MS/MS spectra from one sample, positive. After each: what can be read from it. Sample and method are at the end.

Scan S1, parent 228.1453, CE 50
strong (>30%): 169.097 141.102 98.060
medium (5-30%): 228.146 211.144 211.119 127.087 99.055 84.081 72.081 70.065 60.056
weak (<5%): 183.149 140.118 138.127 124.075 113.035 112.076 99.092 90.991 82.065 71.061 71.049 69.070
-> Likely formula C9H17N5O2 ([M+H]+, ion C9H18N5O2+). Likely class: Carboxylic acids and derivatives. Confidence 0.94. tR 6.9 min.
Structure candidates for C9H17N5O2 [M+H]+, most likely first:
15% CC1NC(=O)C(CCCNC(=N)N)NC1=O (in silico)
85% other
Fragment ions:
70.065: C4H8N+
72.081: C4H10N+
84.081: C5H10N+
98.060: C5H8NO+
99.055: C4H7N2O+
127.087: C6H11N2O+
141.102: C7H13N2O+ loss of C2H5N3O
169.097: C8H13N2O2+ loss of CH5N3
211.119: C9H15N4O2+ loss of NH3
228.146: C9H18N5O2+ precursor

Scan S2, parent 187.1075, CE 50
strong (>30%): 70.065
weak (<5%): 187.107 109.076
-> The ion is C8H15N2O3+. Possibly formed in the source. Confidence 1.00. tR 6.9 min.
Fragment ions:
70.065: C4H8N+
187.107: C8H15N2O3+ precursor

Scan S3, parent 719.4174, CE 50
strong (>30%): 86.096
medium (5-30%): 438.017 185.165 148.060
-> Likely formula C16H29N3O6 ([2M+H]+, ion C32H59N6O12+). This ion alone may not settle the call. Confidence 0.92. tR 7.0 min.
Fragment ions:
86.096: C5H12N+
148.060: C5H10NO4+
185.165: C10H21N2O+

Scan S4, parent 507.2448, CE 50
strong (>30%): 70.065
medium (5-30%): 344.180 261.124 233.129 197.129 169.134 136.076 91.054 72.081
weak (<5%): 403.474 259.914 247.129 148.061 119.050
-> Likely formula C24H34N4O8 ([M+H]+, ion C24H35N4O8+). Likely class: Polypeptides. Confidence 1.00. tR 6.9 min.
Structure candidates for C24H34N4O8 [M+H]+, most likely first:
21% CC(C)C(NC(=O)C1CCCN1C(=O)C(N)Cc1ccc(O)cc1)C(=O)NC(CCC(=O)O)C(=O)O (in silico)
79% other
Fragment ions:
70.065: C4H8N+
72.081: C4H10N+
91.054: C7H7+
119.050: C8H7O+
136.076: C8H10NO+
169.134: C9H17N2O+
197.129: C10H17N2O2+
233.129: C13H17N2O2+
247.129: C10H19N2O5+
261.124: C14H17N2O3+
344.180: C15H26N3O6+

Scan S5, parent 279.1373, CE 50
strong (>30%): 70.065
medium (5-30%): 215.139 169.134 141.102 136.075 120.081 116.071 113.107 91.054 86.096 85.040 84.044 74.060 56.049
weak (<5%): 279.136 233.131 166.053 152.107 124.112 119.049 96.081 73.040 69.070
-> Likely formula C11H22N2O4S ([M+H]+, ion C11H23N2O4S+). Confidence 0.99. tR 6.9 min.
Fragment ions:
56.049: C3H6N+
69.070: C5H9+
70.065: C4H8N+
74.060: C3H8NO+
84.044: C4H6NO+
85.040: C3H5N2O+
86.096: C5H12N+
91.054: C7H7+
96.081: C6H10N+
113.107: C6H13N2+
116.071: C5H10NO2+
119.049: C8H7O+
120.081: C8H10N+
136.075: C8H10NO+
141.102: C7H13N2O+
169.134: C9H17N2O+
215.139: C10H19N2O3+ loss of CH4OS
279.136: C11H23N2O4S+ precursor

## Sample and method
Organism or sample type: Escherichia coli
Acquired on: Thermo Orbitrap Exploris 240
This injection: dose: 4x MIC; strain: clinical isolate; material: culture supernatant; time: 2 h
Study: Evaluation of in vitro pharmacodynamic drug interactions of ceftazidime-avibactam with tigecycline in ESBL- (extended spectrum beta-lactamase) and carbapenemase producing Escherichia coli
